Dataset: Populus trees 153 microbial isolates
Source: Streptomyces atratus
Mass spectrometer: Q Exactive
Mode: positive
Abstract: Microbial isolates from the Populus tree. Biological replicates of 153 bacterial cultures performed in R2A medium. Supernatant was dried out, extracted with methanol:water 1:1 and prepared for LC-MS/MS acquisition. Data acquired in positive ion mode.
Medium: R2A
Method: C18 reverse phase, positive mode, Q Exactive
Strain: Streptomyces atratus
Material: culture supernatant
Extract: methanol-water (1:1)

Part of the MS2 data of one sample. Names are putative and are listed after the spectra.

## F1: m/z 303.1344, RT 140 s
118.0865 | 12 "C5H12NO2+ (loss of C11H7NO2)"
139.0393 | 7 "C7H7O3+ (loss of C9H12N2O)"
144.0658 | 3
159.1020 | 3
167.0344 | 4 "C8H7O4+ (loss of C8H12N2)"
173.0812 | 2
182.1180 | 3
188.0709 | 4 "C11H10NO2+ (loss of C5H9NO2)"
194.1180 | 3
200.0921 | 5 "C9H14NO4+ (loss of C7H5N)"
205.0976 | 5 "C11H13N2O2+ (loss of C5H6O2)"
211.1444 | 3
218.1029 | 6
220.0974 | 4 "C12H14NO3+ (loss of C4H5NO)"
238.1080 | 20 "C12H16NO4+ (loss of C4H3N)"
239.1117 | 7
240.1239 | 2
256.1185 | 10
257.1292 | 100 "C15H17N2O2+ (loss of CH2O2)"
258.1329 | 10
284.1136 | 3
303.1347 | 99 "C16H19N2O4+ (precursor)"
## F2: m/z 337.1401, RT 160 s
114.0916 | 3
115.0393 | 4 "C5H7O3+"
120.0811 | 100
121.0844 | 5
128.0708 | 2
216.1026 | 14 "C13H14NO2+ (loss of C3H7NO4)"
223.1086 | 2
225.0376 | 2
234.1131 | 25 "C13H16NO3+ (loss of C3H5NO3)"
235.1168 | 3
244.0975 | 4 "C14H14NO3+ (loss of C2H7NO3)"
262.1081 | 5 "C14H16NO4+ (loss of C2H5NO2)"
## F3: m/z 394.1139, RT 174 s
107.0494 | 62 "C7H7O+"
120.0811 | 48
123.0444 | 40 "C7H7O2+"
136.0760 | 69 "C8H10NO+"
147.0444 | 22 "C9H7O2+"
158.0968 | 35 "C11H12N+"
165.0551 | 100 "C9H9O3+"
166.0866 | 29 "C9H12NO2+"
167.0343 | 19 "C8H7O4+"
182.0816 | 36 "C9H12NO3+"
201.1239 | 24
212.0710 | 21 "C13H10NO2+ (loss of C5H10O7)"
224.0560 | 23 "C10H10NO5+ (loss of C8H10O4)"
226.0715 | 25 "C10H12NO5+ (loss of C8H8O4)"
235.1449 | 27
240.1020 | 24 "C15H14NO2+ (loss of C3H6O7)"
284.0926 | 29 "C16H14NO4+ (loss of C2H6O5)"
286.1079 | 49 "C16H16NO4+ (loss of C2H4O5)"
302.1031 | 46 "C16H16NO5+ (loss of C2H4O4)"
314.1029 | 34 "C17H16NO5+ (loss of CH4O4)"
330.0980 | 55 "C17H16NO6+ (loss of CH2O2 + H2O)"
348.1086 | 41 "C17H18NO7+ (loss of CH2O2)"

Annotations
F1 (303.1344): C16H19N2O4+; most likely C16H18N2O4 as [M+H]+. No structure assigned.
F2 (337.1401): C16H21N2O6+; most likely C16H20N2O6 as [M+H]+. No structure assigned. Likely class: Carboxylic acids and derivatives.
Candidates for C16H20N2O6 [M+H]+, with the chance of each: O=C(O)CCCC(=O)NC(Cc1ccccc1)C(=O)NCC(=O)O (in silico) (12%); not listed (88%)
F3 (394.1139): Ion formula C18H20NO9+; adduct and structure open. Likely class: Carboxylic acids and derivatives.
